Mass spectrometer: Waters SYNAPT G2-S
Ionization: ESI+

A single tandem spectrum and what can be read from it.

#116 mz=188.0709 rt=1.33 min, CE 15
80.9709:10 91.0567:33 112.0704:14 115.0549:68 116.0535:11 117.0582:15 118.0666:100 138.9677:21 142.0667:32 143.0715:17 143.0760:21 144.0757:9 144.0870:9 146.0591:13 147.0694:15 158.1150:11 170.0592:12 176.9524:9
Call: Ion formula C11H10NO2+; adduct and structure open.
Peak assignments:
- m/z 115.0549 C9H7+
- m/z 118.0666 C8H8N+
- m/z 142.0667 C10H8N+
- m/z 147.0694 C9H9NO+•
